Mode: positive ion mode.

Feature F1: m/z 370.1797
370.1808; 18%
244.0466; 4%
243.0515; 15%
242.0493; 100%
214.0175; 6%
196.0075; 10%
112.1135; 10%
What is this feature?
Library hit: Amisulpride; C17H27N3O4S; [M+H]+; C1CC(CNC(=O)c2cc(S(=O)(=O)CC)c(N)cc2OC)N(CC)C1. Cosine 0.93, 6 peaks. Eluted at 3.4 min.
Fragment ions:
  m/z 370.1808 C17H28N3O4S+ (precursor)
  m/z 242.0493 C10H12NO4S+ (*C(=O)c1cc(S(=O)(=O)CC)c(N)cc1OC)
  m/z 214.0175 C8H8NO4S+
  m/z 196.0075 C8H6NO3S+
  m/z 112.1135 C7H14N+ (*CC1CCCN1CC)

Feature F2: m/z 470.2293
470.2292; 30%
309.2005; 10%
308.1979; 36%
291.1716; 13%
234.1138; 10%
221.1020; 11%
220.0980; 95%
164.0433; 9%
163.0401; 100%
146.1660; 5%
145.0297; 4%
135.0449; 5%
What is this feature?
[M+H]+, C25H31N3O6, C(=O)(C=Cc1ccc(O)c(O)c1)NCCCNCCCCNC(=O)C=Cc1ccc(O)c(O)c1, Di-caffeoyl-spermidine [level 2]. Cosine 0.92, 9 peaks. Eluted at 3.5 min.
Fragment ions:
  m/z 470.2292 C25H32N3O6+ (precursor)
  m/z 308.1979 C16H26N3O3+
  m/z 291.1716 C16H23N2O3+
  m/z 234.1138 C13H16NO3+ (*CCCCNC(=O)C=Cc1ccc(O)c(O)c1)
  m/z 220.0980 C12H14NO3+ (*CCCNC(=O)C=Cc1ccc(O)c(O)c1)
  m/z 163.0401 C9H7O3+ caffeoyl acylium
  m/z 146.1660 C7H20N3+

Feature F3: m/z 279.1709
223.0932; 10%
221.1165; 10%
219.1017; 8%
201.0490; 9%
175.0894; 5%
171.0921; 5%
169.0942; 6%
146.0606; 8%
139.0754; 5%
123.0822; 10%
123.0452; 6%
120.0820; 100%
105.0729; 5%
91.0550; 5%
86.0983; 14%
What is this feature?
C15H23N2O3+; most likely C15H22N2O3 as [M+H]+. No structure assigned. Class: Carboxylic acids and derivatives. Eluted at 3.5 min.
Fragment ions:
  m/z 146.0606 C9H8NO+
  m/z 139.0754 C8H11O2+
  m/z 120.0820 C8H10N+
  m/z 91.0550 C7H7+

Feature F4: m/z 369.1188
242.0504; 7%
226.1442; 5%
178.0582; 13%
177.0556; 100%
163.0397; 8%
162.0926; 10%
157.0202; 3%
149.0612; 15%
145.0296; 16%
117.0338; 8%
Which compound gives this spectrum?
3-O-Feruloylquinic acid, COc1cc(C=CC(=O)OC2CC(O)(C(=O)O)CC(O)C2O)ccc1O or a close isomer (C17H20O9, [M+H]+). Class: Organooxygen compounds. Eluted at 3.6 min.
Possible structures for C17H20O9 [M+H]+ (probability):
  3-O-Feruloylquinic acid, COc1cc(C=CC(=O)OC2CC(O)(C(=O)O)CC(O)C2O)ccc1O: 0.33
  COc1ccc(C=CC(=O)OC2CC(O)(C(=O)O)CC(O)C2O)cc1O: 0.08
  4-Feruloylquinic acid, COc1cc(C=CC(=O)OC2C(O)CC(O)(C(=O)O)CC2O)ccc1O: 0.04
  something else: 0.55
Fragment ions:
  m/z 177.0556 C10H9O3+
  m/z 163.0397 C9H7O3+
  m/z 149.0612 C9H9O2+
  m/z 145.0296 C9H5O2+
  m/z 117.0338 C8H5O+

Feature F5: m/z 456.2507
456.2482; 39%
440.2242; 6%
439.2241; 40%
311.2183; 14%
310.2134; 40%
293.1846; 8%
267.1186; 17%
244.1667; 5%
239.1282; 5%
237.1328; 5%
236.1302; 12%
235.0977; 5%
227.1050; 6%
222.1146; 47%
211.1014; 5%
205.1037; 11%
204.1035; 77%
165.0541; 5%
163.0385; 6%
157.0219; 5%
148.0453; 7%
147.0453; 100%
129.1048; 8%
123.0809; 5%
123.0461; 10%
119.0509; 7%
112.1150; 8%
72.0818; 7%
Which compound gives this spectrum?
Composition C25H34N3O5+; not identified further. Class: Cinnamic acids and derivatives. Eluted at 3.6 min.
Fragment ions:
  m/z 456.2482 C25H34N3O5+ (precursor)
  m/z 439.2241 C25H31N2O5+ (NH3 lost)
  m/z 310.2134 C16H28N3O3+
  m/z 244.1667 C11H22N3O3+
  m/z 236.1302 C13H18NO3+
  m/z 235.0977 C13H15O4+
  m/z 227.1050 C10H15N2O4+
  m/z 222.1146 C12H16NO3+
  m/z 204.1035 C12H14NO2+
  m/z 147.0453 C9H7O2+
  m/z 119.0509 C8H7O+
  m/z 72.0818 C4H10N+

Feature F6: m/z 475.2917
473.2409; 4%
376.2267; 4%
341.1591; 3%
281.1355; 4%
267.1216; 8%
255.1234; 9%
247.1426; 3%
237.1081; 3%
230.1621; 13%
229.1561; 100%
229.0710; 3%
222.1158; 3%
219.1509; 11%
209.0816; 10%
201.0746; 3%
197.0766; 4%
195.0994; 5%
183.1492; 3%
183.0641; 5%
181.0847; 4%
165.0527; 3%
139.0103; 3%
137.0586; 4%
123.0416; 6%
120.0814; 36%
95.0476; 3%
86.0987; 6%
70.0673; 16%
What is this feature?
C25H39N4O5+; most likely C25H38N4O5 as [M+H]+. No structure assigned. Eluted at 4.2 min.
Possible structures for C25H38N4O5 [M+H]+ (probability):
  CCC(C)C(NC(=O)C1CCCN1C(=O)C(Cc1ccccc1)NC(=O)C(N)C(C)C)C(=O)O (in silico): 0.12
  CC(C)CC(NC(=O)C1CCCN1C(=O)C(Cc1ccccc1)NC(=O)C(N)C(C)C)C(=O)O (in silico): 0.05
  something else: 0.83
Fragment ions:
  m/z 376.2267 C20H30N3O4+ (C5H9NO lost)
  m/z 229.1561 C11H21N2O3+
  m/z 219.1509 C13H19N2O+
  m/z 120.0814 C8H10N+

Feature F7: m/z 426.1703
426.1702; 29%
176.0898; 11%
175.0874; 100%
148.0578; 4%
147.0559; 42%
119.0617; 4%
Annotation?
C22H24ClN5O2, seen as [M+H]+. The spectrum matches Domperidone, O=c1[nH]c2ccccc2n1CCCN1CCC(n2c(=O)[nH]c3cc(Cl)ccc32)CC1 (MSI level 2). Eluted at 4.4 min.
Fragment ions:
  m/z 426.1702 C22H25ClN5O2+ (precursor)
  m/z 175.0874 C10H11N2O+ (*CCCn1c(=O)[nH]c2ccccc21)
  m/z 147.0559 C8H7N2O+ (*Cn1c(=O)[nH]c2ccccc21)
  m/z 119.0617 C7H7N2+

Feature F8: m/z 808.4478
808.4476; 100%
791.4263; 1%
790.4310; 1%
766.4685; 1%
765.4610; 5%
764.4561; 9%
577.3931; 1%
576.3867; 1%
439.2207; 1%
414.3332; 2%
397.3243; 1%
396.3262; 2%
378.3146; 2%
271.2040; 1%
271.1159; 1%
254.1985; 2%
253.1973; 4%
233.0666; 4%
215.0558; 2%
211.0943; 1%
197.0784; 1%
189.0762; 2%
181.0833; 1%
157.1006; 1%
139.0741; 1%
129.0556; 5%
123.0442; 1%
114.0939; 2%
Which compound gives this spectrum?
Not annotated. Eluted at 5.0 min.

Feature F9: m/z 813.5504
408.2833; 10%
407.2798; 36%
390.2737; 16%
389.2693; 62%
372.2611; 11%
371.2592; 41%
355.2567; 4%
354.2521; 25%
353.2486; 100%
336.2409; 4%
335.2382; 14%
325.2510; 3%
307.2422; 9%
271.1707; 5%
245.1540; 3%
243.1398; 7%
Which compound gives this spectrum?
Composition C48H77O10+; not identified further. Eluted at 5.4 min.
Fragment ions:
  m/z 371.2592 C24H35O3+
  m/z 353.2486 C24H33O2+
  m/z 335.2382 C24H31O+
  m/z 271.1707 C18H23O2+
  m/z 243.1398 C16H19O2+

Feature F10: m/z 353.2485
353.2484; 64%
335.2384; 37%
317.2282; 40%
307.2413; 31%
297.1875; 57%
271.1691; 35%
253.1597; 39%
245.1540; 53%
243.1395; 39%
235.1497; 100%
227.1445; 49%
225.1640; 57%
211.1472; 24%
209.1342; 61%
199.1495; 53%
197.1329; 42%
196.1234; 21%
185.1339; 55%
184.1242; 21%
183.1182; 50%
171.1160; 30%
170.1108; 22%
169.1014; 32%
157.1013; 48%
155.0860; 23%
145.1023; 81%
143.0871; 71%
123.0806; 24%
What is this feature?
Composition C24H33O2+; not identified further. Possibly formed in the source. Eluted at 5.4 min.
Fragment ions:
  m/z 353.2484 C24H33O2+ (precursor)
  m/z 335.2384 C24H31O+ (H2O lost)
  m/z 317.2282 C24H29+ (2 H2O lost)
  m/z 297.1875 C20H25O2+ (C4H8 lost)
  m/z 253.1597 C18H21O+
  m/z 243.1395 C16H19O2+
  m/z 235.1497 C18H19+
  m/z 227.1445 C16H19O+
  m/z 209.1342 C16H17+
  m/z 199.1495 C15H19+
  m/z 185.1339 C14H17+
  m/z 183.1182 C14H15+
  m/z 170.1108 C13H14+•
  m/z 155.0860 C12H11+
  m/z 145.1023 C11H13+
  m/z 143.0871 C11H11+

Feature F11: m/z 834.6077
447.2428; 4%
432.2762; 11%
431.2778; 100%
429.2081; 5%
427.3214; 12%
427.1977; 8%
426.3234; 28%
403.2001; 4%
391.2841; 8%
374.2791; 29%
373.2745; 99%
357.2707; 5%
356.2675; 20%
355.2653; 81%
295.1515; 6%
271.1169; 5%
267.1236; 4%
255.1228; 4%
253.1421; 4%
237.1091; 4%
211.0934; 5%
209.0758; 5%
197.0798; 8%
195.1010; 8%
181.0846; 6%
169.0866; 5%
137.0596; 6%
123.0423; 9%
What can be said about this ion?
Composition C48H84NO10+; not identified further. Class: Steroids and steroid derivatives. Eluted at 5.8 min.
Fragment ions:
  m/z 447.2428 C25H35O7+
  m/z 432.2762 C25H38NO5+
  m/z 431.2778 C33H35+
  m/z 429.2081 C28H29O4+
  m/z 427.1977 C21H31O9+
  m/z 426.3234 C24H44NO5+
  m/z 403.2001 C19H31O9+
  m/z 355.2653 C24H35O2+
  m/z 295.1515 C23H19+
  m/z 267.1236 C14H19O5+
  m/z 169.0866 C9H13O3+

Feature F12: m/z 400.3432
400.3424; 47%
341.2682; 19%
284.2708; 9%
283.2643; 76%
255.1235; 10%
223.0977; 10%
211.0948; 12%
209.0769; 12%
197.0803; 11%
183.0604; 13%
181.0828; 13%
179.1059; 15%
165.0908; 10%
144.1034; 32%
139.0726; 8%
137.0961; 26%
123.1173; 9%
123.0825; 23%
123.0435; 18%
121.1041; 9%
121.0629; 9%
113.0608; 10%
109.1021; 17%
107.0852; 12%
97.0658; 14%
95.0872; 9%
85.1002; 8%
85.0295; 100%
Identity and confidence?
Composition C23H46NO4+; not identified further. Eluted at 7.5 min.
Fragment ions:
  m/z 400.3424 C23H46NO4+ (precursor)
  m/z 283.2643 C18H35O2+
  m/z 144.1034 C7H14NO2+
  m/z 137.0961 C9H13O+
  m/z 123.1173 C9H15+
  m/z 113.0608 C6H9O2+
  m/z 109.1021 C8H13+
  m/z 97.0658 C6H9O+
  m/z 95.0872 C7H11+
  m/z 85.0295 C4H5O2+

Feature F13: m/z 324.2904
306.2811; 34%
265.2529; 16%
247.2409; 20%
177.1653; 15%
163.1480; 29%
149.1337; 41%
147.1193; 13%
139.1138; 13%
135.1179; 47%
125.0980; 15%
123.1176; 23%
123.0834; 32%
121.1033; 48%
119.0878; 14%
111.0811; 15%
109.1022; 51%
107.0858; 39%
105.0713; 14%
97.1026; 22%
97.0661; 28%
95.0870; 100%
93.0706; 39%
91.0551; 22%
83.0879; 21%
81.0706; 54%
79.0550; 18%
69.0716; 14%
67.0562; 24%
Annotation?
Composition C20H38NO2+; not identified further. Eluted at 7.7 min.
Fragment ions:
  m/z 306.2811 C20H36NO+ (H2O lost)
  m/z 177.1653 C13H21+
  m/z 149.1337 C11H17+
  m/z 135.1179 C10H15+
  m/z 123.1176 C9H15+
  m/z 111.0811 C7H11O+
  m/z 109.1022 C8H13+
  m/z 107.0858 C8H11+
  m/z 105.0713 C8H9+
  m/z 97.1026 C7H13+
  m/z 97.0661 C6H9O+
  m/z 95.0870 C7H11+
  m/z 93.0706 C7H9+
  m/z 91.0551 C7H7+
  m/z 81.0706 C6H9+
  m/z 79.0550 C6H7+

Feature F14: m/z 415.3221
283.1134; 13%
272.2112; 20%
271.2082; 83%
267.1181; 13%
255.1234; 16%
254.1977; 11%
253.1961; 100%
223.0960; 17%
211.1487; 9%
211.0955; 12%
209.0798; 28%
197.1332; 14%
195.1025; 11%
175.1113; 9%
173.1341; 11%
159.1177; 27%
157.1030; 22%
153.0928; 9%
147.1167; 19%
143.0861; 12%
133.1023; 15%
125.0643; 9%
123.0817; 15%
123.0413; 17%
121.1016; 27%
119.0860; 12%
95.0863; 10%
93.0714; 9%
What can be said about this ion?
Level 3: C27H42O3 | [M+H]+ | diosgenin or isomer | CC1CCC2(OC1)OC1CC3C4CC=C5CC(O)CCC5(C)C4CCC3(C)C1C2C. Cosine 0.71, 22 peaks. Eluted at 8.7 min.
Fragment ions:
  m/z 271.2082 C19H27O+
  m/z 253.1961 C19H25+
  m/z 211.1487 C16H19+
  m/z 197.1332 C15H17+
  m/z 173.1341 C13H17+
  m/z 159.1177 C12H15+
  m/z 157.1030 C12H13+
  m/z 143.0861 C11H11+
  m/z 133.1023 C10H13+
  m/z 119.0860 C9H11+
  m/z 95.0863 C7H11+
  m/z 93.0714 C7H9+

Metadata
Organism listed for the study: Homo sapiens
Mass spectrometer: maXis
Study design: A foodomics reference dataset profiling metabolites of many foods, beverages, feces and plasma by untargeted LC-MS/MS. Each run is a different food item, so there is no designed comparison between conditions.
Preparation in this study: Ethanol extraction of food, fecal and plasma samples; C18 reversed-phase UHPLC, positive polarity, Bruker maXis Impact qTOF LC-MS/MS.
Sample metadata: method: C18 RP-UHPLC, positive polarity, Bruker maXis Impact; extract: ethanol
Project: CIAO C18-LC-MS/MS Positive Polarity
Keywords: fecal, plasma, food
